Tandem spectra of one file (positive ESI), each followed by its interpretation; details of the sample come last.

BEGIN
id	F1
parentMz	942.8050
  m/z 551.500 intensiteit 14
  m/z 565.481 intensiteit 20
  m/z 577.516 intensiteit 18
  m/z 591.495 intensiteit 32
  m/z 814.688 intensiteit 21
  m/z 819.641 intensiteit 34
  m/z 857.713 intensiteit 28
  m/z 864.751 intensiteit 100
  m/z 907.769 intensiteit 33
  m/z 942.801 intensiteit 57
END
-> No annotation. tR 575 s.

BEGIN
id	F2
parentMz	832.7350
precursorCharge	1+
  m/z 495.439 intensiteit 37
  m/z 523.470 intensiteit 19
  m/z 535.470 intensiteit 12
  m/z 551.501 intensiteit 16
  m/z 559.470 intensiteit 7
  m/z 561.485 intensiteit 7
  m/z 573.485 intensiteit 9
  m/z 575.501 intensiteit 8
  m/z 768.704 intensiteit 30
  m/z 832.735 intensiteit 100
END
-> Ion formula C52H98NO6+; adduct and structure open. Likely class: Glycerolipids. tR 606 s.
Peaks:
832.735: C52H98NO6+ (precursor)
768.704: C47H94NO6+ loss of C5H4
575.501: C37H67O4+
573.485: C37H65O4+
561.485: C36H65O4+
559.470: C36H63O4+
551.501: C35H67O4+
535.470: C34H63O4+
523.470: C33H63O4+
495.439: C31H59O4+

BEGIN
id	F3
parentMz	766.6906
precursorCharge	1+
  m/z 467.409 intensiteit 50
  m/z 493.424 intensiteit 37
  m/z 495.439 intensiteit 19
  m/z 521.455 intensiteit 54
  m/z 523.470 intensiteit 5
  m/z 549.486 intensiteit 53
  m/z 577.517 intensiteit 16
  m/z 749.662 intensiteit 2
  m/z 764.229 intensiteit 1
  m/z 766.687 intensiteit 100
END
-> Lipid: TG 44:1 (C47H88O6, [M+NH4]+). tR 588 s.
Peaks:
766.687: C47H92NO6+ (precursor)
577.517: C37H69O4+
549.486: C35H65O4+
523.470: C33H63O4+
521.455: C33H61O4+
495.439: C31H59O4+
493.424: C31H57O4+
467.409: C29H55O4+

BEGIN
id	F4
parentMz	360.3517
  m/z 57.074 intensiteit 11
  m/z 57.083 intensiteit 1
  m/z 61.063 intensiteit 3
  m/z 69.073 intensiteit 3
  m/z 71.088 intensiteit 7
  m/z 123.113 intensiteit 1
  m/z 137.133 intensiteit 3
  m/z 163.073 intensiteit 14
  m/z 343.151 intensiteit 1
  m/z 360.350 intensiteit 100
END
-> Not annotated. tR 555 s.

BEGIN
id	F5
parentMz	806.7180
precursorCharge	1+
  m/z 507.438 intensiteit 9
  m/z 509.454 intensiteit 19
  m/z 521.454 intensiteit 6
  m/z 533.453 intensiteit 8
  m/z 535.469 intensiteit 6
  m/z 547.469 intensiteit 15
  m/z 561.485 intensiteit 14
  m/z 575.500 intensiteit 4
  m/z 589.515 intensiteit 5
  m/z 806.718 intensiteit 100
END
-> [M+NH4]+ of TG 47:2, C50H92O6 (rule-based lipid annotation). tR 601 s.
Peaks:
806.718: C50H96NO6+ (precursor)
589.515: C38H69O4+
575.500: C37H67O4+
561.485: C36H65O4+
547.469: C35H63O4+
535.469: C34H63O4+
533.453: C34H61O4+
521.454: C33H61O4+
509.454: C32H61O4+
507.438: C32H59O4+

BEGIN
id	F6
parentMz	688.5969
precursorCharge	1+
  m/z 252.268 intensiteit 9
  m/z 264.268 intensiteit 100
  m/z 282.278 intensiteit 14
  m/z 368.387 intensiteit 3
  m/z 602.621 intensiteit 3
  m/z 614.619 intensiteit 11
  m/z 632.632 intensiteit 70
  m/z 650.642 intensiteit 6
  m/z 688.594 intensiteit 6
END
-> Lipid Cer 42:1;O2 (C42H83NO3, [M+K]+); chains and positions are not fixed. Another ion of the same compound would help confirm this. tR 537 s.
Peaks:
688.594: C42H83KNO3+ (precursor)
632.632: C42H82NO2+ loss of HKO
614.619: C42H80NO+ loss of H3KO2
282.278: C18H36NO+
264.268: C18H34N+
252.268: C17H34N+

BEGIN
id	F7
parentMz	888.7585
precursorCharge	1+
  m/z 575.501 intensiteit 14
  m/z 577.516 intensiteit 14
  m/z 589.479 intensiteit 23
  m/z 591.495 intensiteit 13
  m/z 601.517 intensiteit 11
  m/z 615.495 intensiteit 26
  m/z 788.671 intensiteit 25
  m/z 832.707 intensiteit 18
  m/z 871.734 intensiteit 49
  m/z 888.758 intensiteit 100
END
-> Ion formula C55H102NO7+; adduct and structure open. Likely class: Glycerolipids. tR 567 s.
Peaks:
888.758: C55H102NO7+ (precursor)
871.734: C55H99O7+ loss of NH3
832.707: C51H94NO7+ loss of C4H8
788.671: C49H90NO6+
615.495: C39H67O5+
601.517: C39H69O4+
591.495: C37H67O5+
589.479: C37H65O5+
577.516: C37H69O4+
575.501: C37H67O4+

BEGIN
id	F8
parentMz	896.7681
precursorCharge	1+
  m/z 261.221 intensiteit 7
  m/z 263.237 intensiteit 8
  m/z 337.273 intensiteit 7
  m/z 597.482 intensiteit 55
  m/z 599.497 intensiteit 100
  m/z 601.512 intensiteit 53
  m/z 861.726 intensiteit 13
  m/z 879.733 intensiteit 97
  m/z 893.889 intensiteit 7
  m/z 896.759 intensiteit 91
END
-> Level 4: C57H102NO6+. tR 604 s.
Peaks:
861.726: C57H97O5+ loss of H2O + NH3
597.482: C39H65O4+
337.273: C21H37O3+
263.237: C18H31O+
261.221: C18H29O+

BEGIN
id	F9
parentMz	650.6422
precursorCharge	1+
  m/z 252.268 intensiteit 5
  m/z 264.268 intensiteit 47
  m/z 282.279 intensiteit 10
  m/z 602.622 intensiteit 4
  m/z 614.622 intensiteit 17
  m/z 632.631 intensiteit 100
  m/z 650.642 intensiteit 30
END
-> Fragments are those of a ceramide. Mass fits Cer 18:1;O2/24:0, C42H83NO3, as [M+H]+. tR 537 s.
Peaks:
650.642: C42H84NO3+ (precursor)
632.631: C42H82NO2+ loss of H2O
614.622: C42H80NO+ loss of 2 H2O
282.279: C18H36NO+
264.268: C18H34N+
252.268: C17H34N+

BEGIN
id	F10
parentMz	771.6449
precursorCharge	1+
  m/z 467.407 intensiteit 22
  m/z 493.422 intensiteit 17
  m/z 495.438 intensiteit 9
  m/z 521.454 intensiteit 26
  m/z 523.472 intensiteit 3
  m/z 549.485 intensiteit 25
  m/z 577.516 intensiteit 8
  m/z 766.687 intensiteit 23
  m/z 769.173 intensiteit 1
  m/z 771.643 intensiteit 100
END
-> Tentative composition C47H88NaO6+. tR 588 s.

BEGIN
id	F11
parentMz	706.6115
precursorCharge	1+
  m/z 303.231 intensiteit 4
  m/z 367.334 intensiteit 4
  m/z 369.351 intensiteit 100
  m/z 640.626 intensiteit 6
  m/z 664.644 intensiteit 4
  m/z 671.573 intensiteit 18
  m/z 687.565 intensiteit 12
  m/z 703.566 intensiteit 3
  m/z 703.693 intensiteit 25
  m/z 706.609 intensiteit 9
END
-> Lipid CE 20:4;O (C47H76O3, [M+NH4]+); chains and positions are not fixed. tR 556 s.
Peaks:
706.609: C47H80NO3+ (precursor)
671.573: C47H75O2+ loss of H2O + NH3
369.351: C27H45+
367.334: C27H43+
303.231: C20H31O2+

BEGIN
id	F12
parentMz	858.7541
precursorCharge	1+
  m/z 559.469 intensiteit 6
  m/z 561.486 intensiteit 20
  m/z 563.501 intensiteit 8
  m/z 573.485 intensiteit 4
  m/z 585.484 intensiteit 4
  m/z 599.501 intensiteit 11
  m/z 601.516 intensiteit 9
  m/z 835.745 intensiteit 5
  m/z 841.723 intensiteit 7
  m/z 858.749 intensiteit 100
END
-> Lipid: TG 51:4 (C54H96O6, [M+NH4]+). tR 610 s.
Peaks:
858.749: C54H100NO6+ (precursor)
841.723: C54H97O6+ loss of NH3
601.516: C39H69O4+
599.501: C39H67O4+
585.484: C38H65O4+
573.485: C37H65O4+
563.501: C36H67O4+
561.486: C36H65O4+
559.469: C36H63O4+

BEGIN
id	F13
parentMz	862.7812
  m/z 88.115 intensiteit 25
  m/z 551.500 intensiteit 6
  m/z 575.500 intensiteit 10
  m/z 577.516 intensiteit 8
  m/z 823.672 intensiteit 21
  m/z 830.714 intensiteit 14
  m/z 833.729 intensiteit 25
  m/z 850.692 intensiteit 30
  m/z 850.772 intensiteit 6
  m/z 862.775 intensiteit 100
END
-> No annotation. tR 594 s.

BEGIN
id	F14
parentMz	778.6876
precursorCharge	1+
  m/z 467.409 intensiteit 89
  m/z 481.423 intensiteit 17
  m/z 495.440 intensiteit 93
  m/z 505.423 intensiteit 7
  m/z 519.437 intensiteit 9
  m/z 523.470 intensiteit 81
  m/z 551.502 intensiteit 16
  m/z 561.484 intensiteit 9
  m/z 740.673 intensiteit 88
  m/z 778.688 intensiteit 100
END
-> Ion formula C48H92NO6+; adduct and structure open. Likely class: Glycerolipids. tR 586 s.
Peaks:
778.688: C48H92NO6+ (precursor)
740.673: C45H90NO6+ loss of C3H2
561.484: C36H65O4+
551.502: C35H67O4+
523.470: C33H63O4+
519.437: C33H59O4+
505.423: C32H57O4+
495.440: C31H59O4+
481.423: C30H57O4+
467.409: C29H55O4+

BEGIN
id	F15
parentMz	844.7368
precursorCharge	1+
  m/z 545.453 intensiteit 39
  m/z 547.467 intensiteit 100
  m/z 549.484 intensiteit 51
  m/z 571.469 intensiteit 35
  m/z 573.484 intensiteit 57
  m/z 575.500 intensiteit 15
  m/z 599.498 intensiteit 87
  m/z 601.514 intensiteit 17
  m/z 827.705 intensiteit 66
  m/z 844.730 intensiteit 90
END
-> triacylglycerol; TG 50:4; C53H94O6; [M+NH4]+. tR 600 s.
Peaks:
844.730: C53H98NO6+ (precursor)
827.705: C53H95O6+ loss of NH3
601.514: C39H69O4+
599.498: C39H67O4+
575.500: C37H67O4+
573.484: C37H65O4+
571.469: C37H63O4+
549.484: C35H65O4+
547.467: C35H63O4+
545.453: C35H61O4+

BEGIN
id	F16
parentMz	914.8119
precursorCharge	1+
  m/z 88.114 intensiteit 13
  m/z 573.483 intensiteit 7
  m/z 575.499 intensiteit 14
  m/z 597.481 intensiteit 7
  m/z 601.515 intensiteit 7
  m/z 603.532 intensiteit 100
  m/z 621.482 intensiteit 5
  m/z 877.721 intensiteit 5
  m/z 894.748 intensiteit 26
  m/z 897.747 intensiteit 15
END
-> C58H108NO6+; most likely C58H104O6 as [M+NH4]+. No structure assigned. Likely class: Glycerolipids. tR 602 s.
Peaks:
603.532: C39H71O4+
601.515: C39H69O4+
575.499: C37H67O4+
573.483: C37H65O4+

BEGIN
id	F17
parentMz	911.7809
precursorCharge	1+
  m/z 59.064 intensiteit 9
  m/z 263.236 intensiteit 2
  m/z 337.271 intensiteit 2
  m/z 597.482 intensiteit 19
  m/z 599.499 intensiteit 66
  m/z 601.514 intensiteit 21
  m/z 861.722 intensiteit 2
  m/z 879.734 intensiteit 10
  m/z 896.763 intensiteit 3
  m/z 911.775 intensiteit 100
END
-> Ion formula C57H103N2O6+; adduct and structure open. Another ion of the same compound would help confirm this. tR 605 s.
Peaks:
911.775: C57H103N2O6+ (precursor)
597.482: C34H65N2O6+

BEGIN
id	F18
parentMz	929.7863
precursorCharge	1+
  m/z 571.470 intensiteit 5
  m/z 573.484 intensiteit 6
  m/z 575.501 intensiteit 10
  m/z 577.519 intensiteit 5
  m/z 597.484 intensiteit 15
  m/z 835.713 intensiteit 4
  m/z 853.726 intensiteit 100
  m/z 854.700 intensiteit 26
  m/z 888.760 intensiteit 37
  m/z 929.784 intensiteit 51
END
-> Ion formula C57H105N2O7+; adduct and structure open. Another ion of the same compound would help confirm this. tR 548 s.
Peaks:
929.784: C57H105N2O7+ (precursor)
888.760: C55H102NO7+ loss of C2H3N
853.726: C55H97O6+ loss of C2H8N2O

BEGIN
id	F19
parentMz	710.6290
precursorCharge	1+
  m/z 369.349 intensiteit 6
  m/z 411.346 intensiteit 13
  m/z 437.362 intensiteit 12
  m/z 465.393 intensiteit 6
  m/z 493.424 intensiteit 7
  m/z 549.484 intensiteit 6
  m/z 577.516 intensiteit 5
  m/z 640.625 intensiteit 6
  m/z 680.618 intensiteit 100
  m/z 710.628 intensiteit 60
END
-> Ion formula C43H84NO6+; adduct and structure open. Likely class: Glycerolipids. tR 553 s.
Peaks:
710.628: C43H84NO6+ (precursor)
680.618: C42H82NO5+ loss of CH2O
640.625: C40H82NO4+ loss of C3H2O2
577.516: C37H69O4+
549.484: C35H65O4+
493.424: C31H57O4+
465.393: C29H53O4+
437.362: C27H49O4+
411.346: C25H47O4+
369.349: C27H45+

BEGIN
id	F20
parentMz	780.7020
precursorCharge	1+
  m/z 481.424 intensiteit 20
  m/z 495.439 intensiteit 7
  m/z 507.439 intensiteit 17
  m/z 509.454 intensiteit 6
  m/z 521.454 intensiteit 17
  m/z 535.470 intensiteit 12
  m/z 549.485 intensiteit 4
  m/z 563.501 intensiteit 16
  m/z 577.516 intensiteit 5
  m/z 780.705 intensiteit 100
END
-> Level 3: TG 45:1 | C48H90O6 | [M+NH4]+. tR 599 s.
Peaks:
780.705: C48H94NO6+ (precursor)
577.516: C37H69O4+
563.501: C36H67O4+
549.485: C35H65O4+
535.470: C34H63O4+
521.454: C33H61O4+
509.454: C32H61O4+
507.439: C32H59O4+
495.439: C31H59O4+
481.424: C30H57O4+

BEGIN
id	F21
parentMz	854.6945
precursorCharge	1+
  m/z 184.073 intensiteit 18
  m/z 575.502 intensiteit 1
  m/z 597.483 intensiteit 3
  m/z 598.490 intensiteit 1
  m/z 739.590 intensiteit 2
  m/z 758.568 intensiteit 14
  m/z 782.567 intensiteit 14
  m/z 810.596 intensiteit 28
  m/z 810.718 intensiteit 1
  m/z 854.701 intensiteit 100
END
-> Level 3: PC O-42:3 | C50H96NO7P | [M+H]+. tR 548 s.
Peaks:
854.701: C50H97NO7P+ (precursor)
597.483: C32H70O7P+
184.073: C5H15NO4P+

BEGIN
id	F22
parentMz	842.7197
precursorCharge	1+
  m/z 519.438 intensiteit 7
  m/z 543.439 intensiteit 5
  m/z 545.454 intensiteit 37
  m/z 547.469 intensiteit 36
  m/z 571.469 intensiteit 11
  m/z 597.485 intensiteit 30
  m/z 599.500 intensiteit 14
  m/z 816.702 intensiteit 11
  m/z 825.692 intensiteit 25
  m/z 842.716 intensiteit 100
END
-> Ion formula C53H96NO6+; adduct and structure open. Likely class: Glycerolipids. tR 587 s.
Peaks:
842.716: C53H96NO6+ (precursor)
825.692: C53H93O6+ loss of NH3
816.702: C51H94NO6+ loss of C2H2
599.500: C39H67O4+
597.485: C39H65O4+
571.469: C37H63O4+
547.469: C35H63O4+
545.454: C35H61O4+
543.439: C35H59O4+
519.438: C33H59O4+

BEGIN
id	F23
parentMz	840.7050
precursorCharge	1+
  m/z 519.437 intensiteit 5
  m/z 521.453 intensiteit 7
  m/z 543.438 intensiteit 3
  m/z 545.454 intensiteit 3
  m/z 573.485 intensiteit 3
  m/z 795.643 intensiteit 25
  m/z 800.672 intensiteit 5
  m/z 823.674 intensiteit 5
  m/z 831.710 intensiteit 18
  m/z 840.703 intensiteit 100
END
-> Ion formula C53H94NO6+; adduct and structure open. Likely class: Glycerolipids. tR 581 s.
Peaks:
840.703: C53H94NO6+ (precursor)
823.674: C53H91O6+ loss of NH3
800.672: C50H90NO6+ loss of C3H4
795.643: C51H87O6+ loss of C2H7N
573.485: C37H65O4+
545.454: C35H61O4+
543.438: C35H59O4+
521.453: C33H61O4+
519.437: C33H59O4+

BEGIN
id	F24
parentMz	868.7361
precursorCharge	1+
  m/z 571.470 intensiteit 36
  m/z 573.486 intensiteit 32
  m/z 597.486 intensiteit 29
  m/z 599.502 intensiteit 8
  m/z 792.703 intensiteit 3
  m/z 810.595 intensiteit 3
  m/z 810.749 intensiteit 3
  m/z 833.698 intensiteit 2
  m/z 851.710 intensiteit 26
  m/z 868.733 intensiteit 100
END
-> [M+NH4]+ of TG 52:6, C55H94O6 (rule-based lipid annotation). Sum composition; the individual chains are not resolved. tR 589 s.
Peaks:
868.733: C55H98NO6+ (precursor)
851.710: C55H95O6+ loss of NH3
833.698: C55H93O5+ loss of H2O + NH3
792.703: C49H94NO6+ loss of C6H4
599.502: C39H67O4+
597.486: C39H65O4+
573.486: C37H65O4+
571.470: C37H63O4+

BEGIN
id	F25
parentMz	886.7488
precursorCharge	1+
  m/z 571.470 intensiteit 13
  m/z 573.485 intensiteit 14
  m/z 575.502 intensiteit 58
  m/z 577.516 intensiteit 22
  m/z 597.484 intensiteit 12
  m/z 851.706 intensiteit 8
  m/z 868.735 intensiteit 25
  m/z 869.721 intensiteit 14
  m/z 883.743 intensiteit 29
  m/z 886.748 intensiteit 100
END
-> Ion formula C55H100NO7+; adduct and structure open. Likely class: Glycerolipids. tR 589 s.
Peaks:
886.748: C55H100NO7+ (precursor)
869.721: C55H97O7+ loss of NH3
868.735: C55H98NO6+ loss of H2O
851.706: C55H95O6+ loss of H2O + NH3
597.484: C39H65O4+
577.516: C37H69O4+
575.502: C37H67O4+
573.485: C37H65O4+
571.470: C37H63O4+

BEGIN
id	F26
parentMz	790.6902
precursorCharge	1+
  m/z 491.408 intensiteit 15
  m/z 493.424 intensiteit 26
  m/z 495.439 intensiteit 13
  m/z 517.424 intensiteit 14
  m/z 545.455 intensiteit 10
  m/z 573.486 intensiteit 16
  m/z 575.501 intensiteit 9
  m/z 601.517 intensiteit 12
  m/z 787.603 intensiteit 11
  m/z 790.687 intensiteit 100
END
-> [M+NH4]+ of TG 46:3, C49H88O6 (rule-based lipid annotation). tR 581 s.
Peaks:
790.687: C49H92NO6+ (precursor)
601.517: C39H69O4+
575.501: C37H67O4+
573.486: C37H65O4+
545.455: C35H61O4+
517.424: C33H57O4+
495.439: C31H59O4+
493.424: C31H57O4+
491.408: C31H55O4+

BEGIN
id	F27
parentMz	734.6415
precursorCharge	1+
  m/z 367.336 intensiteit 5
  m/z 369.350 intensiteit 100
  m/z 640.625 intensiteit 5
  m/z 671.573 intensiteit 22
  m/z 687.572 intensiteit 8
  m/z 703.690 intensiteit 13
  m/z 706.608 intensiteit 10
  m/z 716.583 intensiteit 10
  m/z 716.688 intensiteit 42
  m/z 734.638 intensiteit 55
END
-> C49H84NO3+; most likely C49H80O3 as [M+NH4]+. No structure assigned. Likely class: Steroids and steroid derivatives. tR 556 s.
Peaks:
734.638: C49H84NO3+ (precursor)
706.608: C47H80NO3+ loss of C2H4
671.573: C47H75O2+ loss of C2H9NO
369.350: C27H45+
367.336: C27H43+
Possible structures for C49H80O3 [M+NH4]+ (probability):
CCCCCc1oc(C=CCCCCCCCCC(=O)OC2CCC3(C)C(=CCC4C3CCC3(C)C(C(C)CCCC(C)C)CCC43)C2)c(C)c1C 0.44
none of these 0.56

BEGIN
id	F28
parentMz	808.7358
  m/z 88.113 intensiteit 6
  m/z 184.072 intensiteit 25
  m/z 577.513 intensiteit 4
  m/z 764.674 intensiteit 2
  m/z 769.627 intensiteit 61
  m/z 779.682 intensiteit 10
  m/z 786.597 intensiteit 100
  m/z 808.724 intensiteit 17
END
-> Unassigned. tR 577 s.

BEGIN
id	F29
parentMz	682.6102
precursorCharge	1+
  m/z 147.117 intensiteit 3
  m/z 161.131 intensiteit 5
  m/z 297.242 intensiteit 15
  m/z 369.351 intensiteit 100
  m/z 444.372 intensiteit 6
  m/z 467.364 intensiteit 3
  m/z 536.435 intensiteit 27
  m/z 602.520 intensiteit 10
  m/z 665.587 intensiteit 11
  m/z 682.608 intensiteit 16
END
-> Lipid CE 18:2;O (C45H76O3, [M+NH4]+); chains and positions are not fixed. tR 584 s.
Peaks:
682.608: C45H80NO3+ (precursor)
665.587: C45H77O3+ loss of NH3
369.351: C27H45+
297.242: C18H33O3+
161.131: C12H17+

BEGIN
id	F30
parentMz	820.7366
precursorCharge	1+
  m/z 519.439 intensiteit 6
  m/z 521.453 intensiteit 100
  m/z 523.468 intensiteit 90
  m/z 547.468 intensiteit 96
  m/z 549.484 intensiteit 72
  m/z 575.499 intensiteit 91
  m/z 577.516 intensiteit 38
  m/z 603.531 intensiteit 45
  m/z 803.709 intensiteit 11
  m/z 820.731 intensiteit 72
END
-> Lipid: TG 48:2 (C51H94O6, [M+NH4]+). tR 609 s.
Peaks:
820.731: C51H98NO6+ (precursor)
803.709: C51H95O6+ loss of NH3
603.531: C39H71O4+
577.516: C37H69O4+
575.499: C37H67O4+
549.484: C35H65O4+
547.468: C35H63O4+
523.468: C33H63O4+
521.453: C33H61O4+
519.439: C33H59O4+

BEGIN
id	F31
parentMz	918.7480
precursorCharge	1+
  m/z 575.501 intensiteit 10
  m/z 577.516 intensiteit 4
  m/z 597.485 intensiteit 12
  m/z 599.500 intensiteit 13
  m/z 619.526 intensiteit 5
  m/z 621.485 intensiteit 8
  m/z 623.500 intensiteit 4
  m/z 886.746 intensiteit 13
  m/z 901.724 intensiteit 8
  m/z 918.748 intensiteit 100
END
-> Ion formula C59H100NO6+; adduct and structure open. Likely class: Glycerolipids. tR 589 s.
Peaks:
918.748: C59H100NO6+ (precursor)
901.724: C59H97O6+ loss of NH3
623.500: C41H67O4+
621.485: C41H65O4+
619.526: C39H71O5+
599.500: C39H67O4+
597.485: C39H65O4+
577.516: C37H69O4+
575.501: C37H67O4+

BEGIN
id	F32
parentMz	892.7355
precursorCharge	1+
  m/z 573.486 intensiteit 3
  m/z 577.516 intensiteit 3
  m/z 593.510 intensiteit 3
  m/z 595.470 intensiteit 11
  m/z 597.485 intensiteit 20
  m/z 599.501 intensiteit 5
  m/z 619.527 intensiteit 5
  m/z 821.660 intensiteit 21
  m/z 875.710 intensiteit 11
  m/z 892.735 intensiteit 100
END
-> triacylglycerol; TG 54:8; C57H94O6; [M+NH4]+. Only the total of carbons and double bonds is known. tR 585 s.
Peaks:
892.735: C57H98NO6+ (precursor)
875.710: C57H95O6+ loss of NH3
821.660: C53H89O6+ loss of C4H9N
619.527: C39H71O5+
599.501: C39H67O4+
597.485: C39H65O4+
595.470: C39H63O4+
593.510: C37H69O5+
577.516: C37H69O4+
573.486: C37H65O4+

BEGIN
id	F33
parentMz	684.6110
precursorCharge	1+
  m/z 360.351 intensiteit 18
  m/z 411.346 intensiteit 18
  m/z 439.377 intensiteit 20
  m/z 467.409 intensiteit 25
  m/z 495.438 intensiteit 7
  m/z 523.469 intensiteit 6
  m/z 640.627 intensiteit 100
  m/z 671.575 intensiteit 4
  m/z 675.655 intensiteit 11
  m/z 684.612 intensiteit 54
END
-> Ion formula C41H82NO6+; adduct and structure open. Likely class: Glycerolipids. tR 550 s.
Peaks:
684.612: C41H82NO6+ (precursor)
640.627: C40H82NO4+ loss of CO2
523.469: C33H63O4+
495.438: C31H59O4+
467.409: C29H55O4+
439.377: C27H51O4+
411.346: C25H47O4+

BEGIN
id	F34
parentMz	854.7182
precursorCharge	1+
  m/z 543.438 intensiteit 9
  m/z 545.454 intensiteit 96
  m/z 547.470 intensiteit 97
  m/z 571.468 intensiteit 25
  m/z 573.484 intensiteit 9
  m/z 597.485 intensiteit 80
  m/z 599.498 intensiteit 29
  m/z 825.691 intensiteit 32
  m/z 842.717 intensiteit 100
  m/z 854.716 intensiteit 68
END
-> Ion formula C54H96NO6+; adduct and structure open. Likely class: Glycerolipids. tR 587 s.
Peaks:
854.716: C54H96NO6+ (precursor)
825.691: C53H93O6+ loss of CH3N
599.498: C39H67O4+
597.485: C39H65O4+
573.484: C37H65O4+
571.468: C37H63O4+
547.470: C35H63O4+
545.454: C35H61O4+
543.438: C35H59O4+

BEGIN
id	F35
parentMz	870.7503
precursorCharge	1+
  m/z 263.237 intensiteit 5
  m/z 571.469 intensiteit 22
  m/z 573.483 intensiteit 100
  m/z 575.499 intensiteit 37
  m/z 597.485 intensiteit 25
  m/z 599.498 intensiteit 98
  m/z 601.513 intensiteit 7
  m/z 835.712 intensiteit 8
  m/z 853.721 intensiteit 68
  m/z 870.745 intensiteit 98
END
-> Level 3: TG 52:5 | C55H96O6 | [M+NH4]+. tR 601 s.
Peaks:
870.745: C55H100NO6+ (precursor)
853.721: C55H97O6+ loss of NH3
835.712: C55H95O5+ loss of H2O + NH3
601.513: C39H69O4+
599.498: C39H67O4+
597.485: C39H65O4+
575.499: C37H67O4+
573.483: C37H65O4+
571.469: C37H63O4+
263.237: C18H31O+

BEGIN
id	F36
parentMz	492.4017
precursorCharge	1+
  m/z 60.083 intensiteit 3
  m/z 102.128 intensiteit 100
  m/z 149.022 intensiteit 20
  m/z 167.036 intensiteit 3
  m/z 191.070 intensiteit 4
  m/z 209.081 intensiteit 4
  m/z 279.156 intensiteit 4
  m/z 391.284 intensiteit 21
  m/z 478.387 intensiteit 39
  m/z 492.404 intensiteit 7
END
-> Ion formula C30H54NO4+; adduct and structure open. tR 576 s.
Peaks:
492.404: C30H54NO4+ (precursor)
478.387: C29H52NO4+ loss of CH2
391.284: C24H39O4+
209.081: C11H13O4+
149.022: C8H5O3+
102.128: C6H16N+

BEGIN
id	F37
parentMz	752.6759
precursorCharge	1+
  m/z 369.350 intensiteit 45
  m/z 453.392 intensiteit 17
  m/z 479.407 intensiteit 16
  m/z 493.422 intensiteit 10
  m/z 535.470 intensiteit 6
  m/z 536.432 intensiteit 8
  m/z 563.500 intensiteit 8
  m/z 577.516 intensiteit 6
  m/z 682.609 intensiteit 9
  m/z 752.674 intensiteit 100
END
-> triacylglycerol; TG 43:1; C46H86O6; [M+NH4]+. Sum composition; the individual chains are not resolved. tR 584 s.
Peaks:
752.674: C46H90NO6+ (precursor)
682.609: C45H80NO3+ loss of CH10O3
577.516: C37H69O4+
563.500: C36H67O4+
535.470: C34H63O4+
493.422: C31H57O4+
479.407: C30H55O4+
453.392: C28H53O4+
369.350: C27H45+

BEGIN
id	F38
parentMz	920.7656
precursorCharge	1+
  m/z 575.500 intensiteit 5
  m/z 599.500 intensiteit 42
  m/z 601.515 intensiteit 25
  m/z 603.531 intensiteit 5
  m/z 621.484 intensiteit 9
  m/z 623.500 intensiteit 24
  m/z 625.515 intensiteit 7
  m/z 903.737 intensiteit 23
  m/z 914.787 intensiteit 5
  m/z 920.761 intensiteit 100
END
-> [M+NH4]+ of TG 56:8, C59H98O6 (rule-based lipid annotation). tR 602 s.
Peaks:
920.761: C59H102NO6+ (precursor)
903.737: C59H99O6+ loss of NH3
625.515: C41H69O4+
623.500: C41H67O4+
621.484: C41H65O4+
603.531: C39H71O4+
601.515: C39H69O4+
599.500: C39H67O4+
575.500: C37H67O4+

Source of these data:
Run type: pooled QC
Study: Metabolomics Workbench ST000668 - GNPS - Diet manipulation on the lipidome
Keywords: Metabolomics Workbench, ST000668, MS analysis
